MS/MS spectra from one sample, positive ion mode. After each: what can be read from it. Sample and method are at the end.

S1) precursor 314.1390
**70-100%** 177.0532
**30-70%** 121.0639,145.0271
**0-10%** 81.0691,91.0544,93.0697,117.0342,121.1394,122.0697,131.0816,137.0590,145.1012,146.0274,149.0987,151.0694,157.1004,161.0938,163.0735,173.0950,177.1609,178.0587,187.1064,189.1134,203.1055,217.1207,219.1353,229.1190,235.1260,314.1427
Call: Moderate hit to feruloyltyramine, COc1cc(C=CC(=O)NCCc2ccc(O)cc2)ccc1O; C18H19NO4 as [M+H]+. The formula is firmer than the structure. Class: Benzenoids > Phenols. Retention time: 546 s.
Assigned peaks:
  177.0532 C10H9O3+
  145.0271 C9H5O2+
  121.0639 C8H9O+
  117.0342 C8H5O+
  93.0697 C7H9+

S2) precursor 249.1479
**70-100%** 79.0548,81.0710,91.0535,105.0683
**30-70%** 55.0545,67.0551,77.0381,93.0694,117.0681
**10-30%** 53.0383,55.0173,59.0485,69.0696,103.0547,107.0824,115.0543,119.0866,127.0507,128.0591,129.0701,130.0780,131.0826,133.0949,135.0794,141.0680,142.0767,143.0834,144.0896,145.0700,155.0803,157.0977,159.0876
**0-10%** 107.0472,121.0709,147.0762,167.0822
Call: Composition C15H21O3+; not identified further. Class: Prenol lipids. Estimated probability 1.00. Retention time: 542 s.
Assigned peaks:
  143.0834 C11H11+
  135.0794 C9H11O+
  117.0681 C9H9+
  115.0543 C9H7+
  107.0472 C7H7O+
  105.0683 C8H9+
  103.0547 C8H7+
  93.0694 C7H9+
  91.0535 C7H7+
  81.0710 C6H9+
  79.0548 C6H7+
  77.0381 C6H5+
  69.0696 C5H9+
  67.0551 C5H7+
  59.0485 C3H7O+
  55.0545 C4H7+
  55.0173 C3H3O+
  53.0383 C4H5+

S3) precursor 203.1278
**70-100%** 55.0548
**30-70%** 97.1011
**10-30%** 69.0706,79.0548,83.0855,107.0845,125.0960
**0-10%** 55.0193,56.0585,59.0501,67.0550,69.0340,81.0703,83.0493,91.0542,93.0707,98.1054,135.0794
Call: C10H19O4+; most likely C10H18O4 as [M+H]+. No structure assigned. Estimated probability 0.99. Retention time: 560 s.
Chance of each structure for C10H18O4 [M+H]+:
  COC(=O)CCCCCCCC(=O)O: 0.49
  something else: 0.51
Assigned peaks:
  125.0960 C8H13O+ (C2H6O3 lost)
  107.0845 C8H11+ (C2H8O4 lost)
  97.1011 C7H13+
  93.0707 C7H9+
  83.0855 C6H11+
  81.0703 C6H9+
  79.0548 C6H7+
  69.0706 C5H9+
  69.0340 C4H5O+
  67.0550 C5H7+
  55.0548 C4H7+

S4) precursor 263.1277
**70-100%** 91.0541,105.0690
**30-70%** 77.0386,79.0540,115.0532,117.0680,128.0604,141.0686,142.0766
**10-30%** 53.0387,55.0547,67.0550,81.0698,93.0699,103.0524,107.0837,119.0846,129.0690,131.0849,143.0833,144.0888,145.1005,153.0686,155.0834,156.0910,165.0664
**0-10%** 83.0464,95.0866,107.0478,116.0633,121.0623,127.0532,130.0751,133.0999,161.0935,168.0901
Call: C15H19O4+; most likely C15H18O4 as [M+H]+. No structure assigned. Class: Prenol lipids. Estimated probability 0.96. Retention time: 552 s.
Assigned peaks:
  155.0834 C12H11+
  153.0686 C12H9+
  143.0833 C11H11+
  141.0686 C11H9+
  127.0532 C10H7+
  119.0846 C9H11+
  117.0680 C9H9+
  115.0532 C9H7+
  107.0837 C8H11+
  107.0478 C7H7O+
  105.0690 C8H9+
  103.0524 C8H7+
  95.0866 C7H11+
  93.0699 C7H9+
  91.0541 C7H7+
  81.0698 C6H9+
  79.0540 C6H7+
  77.0386 C6H5+
  67.0550 C5H7+
  55.0547 C4H7+
  53.0387 C4H5+

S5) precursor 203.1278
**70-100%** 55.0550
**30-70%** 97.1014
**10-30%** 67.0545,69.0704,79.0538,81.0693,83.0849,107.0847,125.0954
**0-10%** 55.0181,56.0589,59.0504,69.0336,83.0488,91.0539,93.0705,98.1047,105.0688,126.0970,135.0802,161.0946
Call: C10H19O4+; most likely C10H18O4 as [M+H]+. No structure assigned. Estimated probability 0.99. Retention time: 548 s.
Chance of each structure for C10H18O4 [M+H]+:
  COC(=O)CCCCCCCC(=O)O: 0.49
  something else: 0.51
Assigned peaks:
  135.0802 C9H11O+ (CH8O3 lost)
  125.0954 C8H13O+ (C2H6O3 lost)
  107.0847 C8H11+ (C2H8O4 lost)
  97.1014 C7H13+
  93.0705 C7H9+
  83.0849 C6H11+
  81.0693 C6H9+
  79.0538 C6H7+
  69.0704 C5H9+
  69.0336 C4H5O+
  67.0545 C5H7+
  55.0550 C4H7+
  55.0181 C3H3O+

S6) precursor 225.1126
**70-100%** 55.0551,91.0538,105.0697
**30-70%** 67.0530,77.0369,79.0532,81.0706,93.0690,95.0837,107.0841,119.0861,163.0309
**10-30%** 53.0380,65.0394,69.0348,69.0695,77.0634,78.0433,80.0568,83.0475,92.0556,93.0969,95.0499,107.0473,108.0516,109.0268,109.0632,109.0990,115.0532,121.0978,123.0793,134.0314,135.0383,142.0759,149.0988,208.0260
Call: Best formula C12H16O4 as [M+H]+; not identified further. Retention time: 553 s.
Assigned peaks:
  123.0793 C8H11O+
  119.0861 C9H11+
  115.0532 C9H7+
  109.0632 C7H9O+
  109.0268 C6H5O2+
  107.0841 C8H11+
  107.0473 C7H7O+
  105.0697 C8H9+
  95.0837 C7H11+
  95.0499 C6H7O+
  93.0690 C7H9+
  91.0538 C7H7+
  83.0475 C5H7O+
  81.0706 C6H9+
  79.0532 C6H7+
  77.0369 C6H5+
  69.0695 C5H9+
  67.0530 C5H7+
  65.0394 C5H5+
  55.0551 C4H7+
  53.0380 C4H5+

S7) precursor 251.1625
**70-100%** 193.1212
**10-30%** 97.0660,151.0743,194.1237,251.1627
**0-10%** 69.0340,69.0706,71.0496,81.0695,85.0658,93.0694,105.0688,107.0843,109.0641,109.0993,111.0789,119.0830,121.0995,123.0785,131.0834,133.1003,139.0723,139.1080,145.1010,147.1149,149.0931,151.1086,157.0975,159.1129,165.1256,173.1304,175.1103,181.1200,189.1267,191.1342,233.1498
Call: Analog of Methyl jasmonate (CCC=CCC1C(=O)CCC1CC(=O)OC); mass difference +26.0157, +C2H2. (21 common, 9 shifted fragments) Likely C15H22O3, observed as [M+H]+. The link is tentative. Retention time: 561 s.
Assigned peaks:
  251.1627 C15H23O3+ (precursor)
  193.1212 C12H17O2+ (C3H6O lost)
  189.1267 C13H17O+ (C2H6O2 lost)
  175.1103 C12H15O+ (C3H8O2 lost)
  173.1304 C13H17+ (C2H6O3 lost)
  165.1256 C11H17O+ (C4H6O2 lost)
  151.0743 C9H11O2+
  147.1149 C11H15+
  123.0785 C8H11O+
  111.0789 C7H11O+
  109.0993 C8H13+
  109.0641 C7H9O+
  107.0843 C8H11+
  105.0688 C8H9+
  93.0694 C7H9+
  85.0658 C5H9O+
  81.0695 C6H9+
  69.0706 C5H9+

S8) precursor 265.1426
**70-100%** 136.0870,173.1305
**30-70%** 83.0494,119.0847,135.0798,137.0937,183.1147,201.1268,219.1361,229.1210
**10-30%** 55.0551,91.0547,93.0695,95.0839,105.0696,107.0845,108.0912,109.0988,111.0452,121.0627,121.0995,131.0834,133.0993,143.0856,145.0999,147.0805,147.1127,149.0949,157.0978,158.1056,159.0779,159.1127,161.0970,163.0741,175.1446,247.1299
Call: C15H21O4+; most likely C15H20O4 as [M+H]+. No structure assigned. Class: Prenol lipids. Estimated probability 0.90. Retention time: 566 s.
Assigned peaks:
  247.1299 C15H19O3+ (H2O lost)
  229.1210 C15H17O2+ (2 H2O lost)
  219.1361 C14H19O2+ (CH2O2 lost)
  201.1268 C14H17O+ (CH2O2 + H2O lost)
  183.1147 C14H15+ (CH6O4 lost)
  173.1305 C13H17+ (C2H4O4 lost)
  163.0741 C10H11O2+
  149.0949 C10H13O+
  147.0805 C10H11O+
  143.0856 C11H11+
  135.0798 C9H11O+
  121.0627 C8H9O+
  119.0847 C9H11+
  107.0845 C8H11+
  105.0696 C8H9+
  95.0839 C7H11+
  93.0695 C7H9+
  91.0547 C7H7+
  83.0494 C5H7O+
  55.0551 C4H7+

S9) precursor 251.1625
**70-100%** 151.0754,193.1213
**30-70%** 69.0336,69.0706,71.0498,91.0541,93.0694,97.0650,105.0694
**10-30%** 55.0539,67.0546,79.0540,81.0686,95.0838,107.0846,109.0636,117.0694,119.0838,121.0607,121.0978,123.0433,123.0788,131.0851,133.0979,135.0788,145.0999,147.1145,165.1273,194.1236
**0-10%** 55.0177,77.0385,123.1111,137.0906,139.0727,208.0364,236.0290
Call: C15H23O3+; most likely C15H22O3 as [M+H]+. No structure assigned. Estimated probability 0.82. Retention time: 567 s.
Assigned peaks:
  193.1213 C12H17O2+ (C3H6O lost)
  165.1273 C11H17O+ (C4H6O2 lost)
  151.0754 C9H11O2+
  135.0788 C9H11O+
  123.0788 C8H11O+
  123.0433 C7H7O2+
  119.0838 C9H11+
  117.0694 C9H9+
  109.0636 C7H9O+
  107.0846 C8H11+
  105.0694 C8H9+
  97.0650 C6H9O+
  95.0838 C7H11+
  93.0694 C7H9+
  91.0541 C7H7+
  81.0686 C6H9+
  79.0540 C6H7+
  77.0385 C6H5+
  71.0498 C4H7O+
  69.0706 C5H9+
  69.0336 C4H5O+
  67.0546 C5H7+
  55.0539 C4H7+
  55.0177 C3H3O+

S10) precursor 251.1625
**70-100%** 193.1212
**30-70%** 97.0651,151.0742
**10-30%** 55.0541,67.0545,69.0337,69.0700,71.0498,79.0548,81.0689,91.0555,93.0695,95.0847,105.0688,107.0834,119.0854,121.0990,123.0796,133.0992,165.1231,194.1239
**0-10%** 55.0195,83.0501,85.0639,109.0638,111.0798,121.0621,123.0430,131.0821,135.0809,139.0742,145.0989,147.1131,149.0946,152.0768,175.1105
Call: C15H23O3+; most likely C15H22O3 as [M+H]+. No structure assigned. Estimated probability 0.83. Retention time: 561 s.
Assigned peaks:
  193.1212 C12H17O2+ (C3H6O lost)
  175.1105 C12H15O+ (C3H8O2 lost)
  151.0742 C9H11O2+
  149.0946 C10H13O+
  139.0742 C8H11O2+
  135.0809 C9H11O+
  123.0796 C8H11O+
  123.0430 C7H7O2+
  119.0854 C9H11+
  111.0798 C7H11O+
  109.0638 C7H9O+
  105.0688 C8H9+
  97.0651 C6H9O+
  95.0847 C7H11+
  93.0695 C7H9+
  85.0639 C5H9O+
  83.0501 C5H7O+
  81.0689 C6H9+
  79.0548 C6H7+
  71.0498 C4H7O+
  69.0700 C5H9+
  69.0337 C4H5O+
  67.0545 C5H7+
  55.0541 C4H7+

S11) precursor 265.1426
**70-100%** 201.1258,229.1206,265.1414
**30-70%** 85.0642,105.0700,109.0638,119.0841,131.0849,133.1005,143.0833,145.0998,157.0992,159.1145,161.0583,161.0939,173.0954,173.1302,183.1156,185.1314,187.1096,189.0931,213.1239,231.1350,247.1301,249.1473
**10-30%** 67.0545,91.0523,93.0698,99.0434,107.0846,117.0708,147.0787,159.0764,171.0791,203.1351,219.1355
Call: Composition C15H21O4+; not identified further. Class: Prenol lipids. Estimated probability 1.00. Retention time: 549 s.
Assigned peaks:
  265.1414 C15H21O4+ (precursor)
  247.1301 C15H19O3+ (H2O lost)
  229.1206 C15H17O2+ (2 H2O lost)
  219.1355 C14H19O2+ (CH2O2 lost)
  201.1258 C14H17O+ (CH2O2 + H2O lost)
  187.1096 C13H15O+ (C2H6O3 lost)
  185.1314 C14H17+ (CH4O4 lost)
  183.1156 C14H15+ (CH6O4 lost)
  173.1302 C13H17+ (C2H4O4 lost)
  173.0954 C12H13O+ (C3H8O3 lost)
  171.0791 C12H11O+ (C3H10O3 lost)
  161.0939 C11H13O+
  161.0583 C10H9O2+
  159.1145 C12H15+
  157.0992 C12H13+
  147.0787 C10H11O+
  143.0833 C11H11+
  119.0841 C9H11+
  117.0708 C9H9+
  109.0638 C7H9O+
  107.0846 C8H11+
  105.0700 C8H9+
  99.0434 C5H7O2+
  93.0698 C7H9+
  91.0523 C7H7+
  85.0642 C5H9O+
  67.0545 C5H7+

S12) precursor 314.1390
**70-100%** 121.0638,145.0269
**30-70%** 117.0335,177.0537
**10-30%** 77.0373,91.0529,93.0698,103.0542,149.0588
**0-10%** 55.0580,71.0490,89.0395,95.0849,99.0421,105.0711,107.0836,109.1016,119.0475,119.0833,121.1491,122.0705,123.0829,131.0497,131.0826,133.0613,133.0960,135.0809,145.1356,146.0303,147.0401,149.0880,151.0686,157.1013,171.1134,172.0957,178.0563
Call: Tentative: feruloyltyramine (C18H19NO4, [M+H]+), COc1cc(C=CC(=O)NCCc2ccc(O)cc2)ccc1O, or a close isomer. Belongs to Benzenoids > Phenols. Retention time: 546 s.
Assigned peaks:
  177.0537 C10H9O3+
  149.0588 C9H9O2+
  145.0269 C9H5O2+
  121.0638 C8H9O+
  119.0475 C8H7O+
  117.0335 C8H5O+
  103.0542 C8H7+
  93.0698 C7H9+
  91.0529 C7H7+
  89.0395 C7H5+
  77.0373 C6H5+

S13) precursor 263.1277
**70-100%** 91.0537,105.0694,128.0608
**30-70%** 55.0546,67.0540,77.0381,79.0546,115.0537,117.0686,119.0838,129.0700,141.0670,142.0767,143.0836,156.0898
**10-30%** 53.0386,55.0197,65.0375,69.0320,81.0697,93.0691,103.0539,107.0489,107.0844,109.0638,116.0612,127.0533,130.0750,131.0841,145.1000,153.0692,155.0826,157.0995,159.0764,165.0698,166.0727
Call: C15H19O4+; most likely C15H18O4 as [M+H]+. No structure assigned. Class: Prenol lipids. Estimated probability 0.96. Retention time: 544 s.
Assigned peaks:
  165.0698 C13H9+ (C2H10O4 lost)
  157.0995 C12H13+
  153.0692 C12H9+
  143.0836 C11H11+
  127.0533 C10H7+
  119.0838 C9H11+
  117.0686 C9H9+
  115.0537 C9H7+
  109.0638 C7H9O+
  107.0844 C8H11+
  107.0489 C7H7O+
  105.0694 C8H9+
  103.0539 C8H7+
  93.0691 C7H9+
  91.0537 C7H7+
  81.0697 C6H9+
  79.0546 C6H7+
  77.0381 C6H5+
  69.0320 C4H5O+
  67.0540 C5H7+
  65.0375 C5H5+
  55.0546 C4H7+
  53.0386 C4H5+

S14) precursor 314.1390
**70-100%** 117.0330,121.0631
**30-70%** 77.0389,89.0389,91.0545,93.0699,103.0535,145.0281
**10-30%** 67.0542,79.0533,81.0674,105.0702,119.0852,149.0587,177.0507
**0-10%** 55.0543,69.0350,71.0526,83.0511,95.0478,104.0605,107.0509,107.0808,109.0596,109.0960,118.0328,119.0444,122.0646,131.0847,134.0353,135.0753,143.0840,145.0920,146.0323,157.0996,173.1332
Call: Tentative: feruloyltyramine (C18H19NO4, [M+H]+), COc1cc(C=CC(=O)NCCc2ccc(O)cc2)ccc1O, or a close isomer. (Benzenoids > Phenols). Retention time: 546 s.
Assigned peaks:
  149.0587 C9H9O2+
  145.0281 C9H5O2+
  121.0631 C8H9O+
  117.0330 C8H5O+
  103.0535 C8H7+
  95.0478 C6H7O+
  93.0699 C7H9+
  91.0545 C7H7+
  89.0389 C7H5+
  79.0533 C6H7+
  77.0389 C6H5+

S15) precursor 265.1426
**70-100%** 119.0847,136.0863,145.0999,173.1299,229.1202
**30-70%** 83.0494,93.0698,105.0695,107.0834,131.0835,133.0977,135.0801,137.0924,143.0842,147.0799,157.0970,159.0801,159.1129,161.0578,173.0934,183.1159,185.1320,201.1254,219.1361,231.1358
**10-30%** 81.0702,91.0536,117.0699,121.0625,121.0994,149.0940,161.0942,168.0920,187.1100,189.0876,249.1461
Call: C15H21O4+; most likely C15H20O4 as [M+H]+. No structure assigned. Class: Prenol lipids. Estimated probability 0.91. Retention time: 562 s.
Assigned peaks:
  229.1202 C15H17O2+ (2 H2O lost)
  219.1361 C14H19O2+ (CH2O2 lost)
  201.1254 C14H17O+ (CH2O2 + H2O lost)
  187.1100 C13H15O+ (C2H6O3 lost)
  185.1320 C14H17+ (CH4O4 lost)
  183.1159 C14H15+ (CH6O4 lost)
  173.1299 C13H17+ (C2H4O4 lost)
  161.0942 C11H13O+
  161.0578 C10H9O2+
  159.0801 C11H11O+
  149.0940 C10H13O+
  147.0799 C10H11O+
  143.0842 C11H11+
  135.0801 C9H11O+
  119.0847 C9H11+
  117.0699 C9H9+
  105.0695 C8H9+
  93.0698 C7H9+
  91.0536 C7H7+
  83.0494 C5H7O+
  81.0702 C6H9+

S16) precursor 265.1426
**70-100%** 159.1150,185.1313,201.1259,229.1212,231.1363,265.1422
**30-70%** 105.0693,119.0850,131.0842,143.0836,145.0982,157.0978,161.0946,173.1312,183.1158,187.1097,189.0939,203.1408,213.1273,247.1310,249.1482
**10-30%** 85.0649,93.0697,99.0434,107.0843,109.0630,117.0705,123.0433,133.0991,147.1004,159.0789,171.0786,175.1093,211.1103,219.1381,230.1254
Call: Composition C15H21O4+; not identified further. Class: Prenol lipids. Estimated probability 1.00. Retention time: 543 s.
Assigned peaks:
  265.1422 C15H21O4+ (precursor)
  247.1310 C15H19O3+ (H2O lost)
  229.1212 C15H17O2+ (2 H2O lost)
  219.1381 C14H19O2+ (CH2O2 lost)
  211.1103 C15H15O+ (3 H2O lost)
  203.1408 C14H19O+ (CH2O3 lost)
  201.1259 C14H17O+ (CH2O2 + H2O lost)
  187.1097 C13H15O+ (C2H6O3 lost)
  185.1313 C14H17+ (CH4O4 lost)
  183.1158 C14H15+ (CH6O4 lost)
  175.1093 C12H15O+ (C3H6O3 lost)
  173.1312 C13H17+ (C2H4O4 lost)
  171.0786 C12H11O+ (C3H10O3 lost)
  161.0946 C11H13O+
  159.1150 C12H15+
  159.0789 C11H11O+
  147.1004 C7H15O3+
  143.0836 C11H11+
  123.0433 C7H7O2+
  119.0850 C9H11+
  117.0705 C9H9+
  109.0630 C7H9O+
  107.0843 C8H11+
  105.0693 C8H9+
  99.0434 C5H7O2+
  93.0697 C7H9+
  85.0649 C5H9O+

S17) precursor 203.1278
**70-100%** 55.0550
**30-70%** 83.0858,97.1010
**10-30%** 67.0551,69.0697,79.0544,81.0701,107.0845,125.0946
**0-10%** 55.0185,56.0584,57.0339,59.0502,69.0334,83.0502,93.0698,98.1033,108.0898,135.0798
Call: C10H19O4+; most likely C10H18O4 as [M+H]+. No structure assigned. Estimated probability 0.99. Retention time: 554 s.
Chance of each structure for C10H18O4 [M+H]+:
  COC(=O)CCCCCCCC(=O)O: 0.49
  something else: 0.51
Assigned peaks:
  125.0946 C8H13O+ (C2H6O3 lost)
  107.0845 C8H11+ (C2H8O4 lost)
  97.1010 C7H13+
  93.0698 C7H9+
  83.0858 C6H11+
  81.0701 C6H9+
  79.0544 C6H7+
  69.0697 C5H9+
  69.0334 C4H5O+
  67.0551 C5H7+
  55.0550 C4H7+
  55.0185 C3H3O+

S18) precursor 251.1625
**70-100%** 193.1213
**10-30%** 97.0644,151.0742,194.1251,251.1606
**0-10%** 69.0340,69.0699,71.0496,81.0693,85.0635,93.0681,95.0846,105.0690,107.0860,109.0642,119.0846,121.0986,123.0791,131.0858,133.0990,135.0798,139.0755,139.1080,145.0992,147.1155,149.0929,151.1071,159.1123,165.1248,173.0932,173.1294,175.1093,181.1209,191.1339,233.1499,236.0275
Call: C15H23O3+; most likely C15H22O3 as [M+H]+. No structure assigned. Estimated probability 0.82. Retention time: 567 s.
Assigned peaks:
  251.1606 C15H23O3+ (precursor)
  193.1213 C12H17O2+ (C3H6O lost)
  181.1209 C11H17O2+ (C4H6O lost)
  175.1093 C12H15O+ (C3H8O2 lost)
  151.0742 C9H11O2+
  147.1155 C11H15+
  123.0791 C8H11O+
  119.0846 C9H11+
  107.0860 C8H11+
  105.0690 C8H9+
  97.0644 C6H9O+
  95.0846 C7H11+
  93.0681 C7H9+
  85.0635 C5H9O+
  81.0693 C6H9+
  71.0496 C4H7O+
  69.0699 C5H9+
  69.0340 C4H5O+

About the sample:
Organism: Sarcandra hainanensis
Mass spectrometer: 6520B Q-TOF LC/MS
Material: plant extract
Data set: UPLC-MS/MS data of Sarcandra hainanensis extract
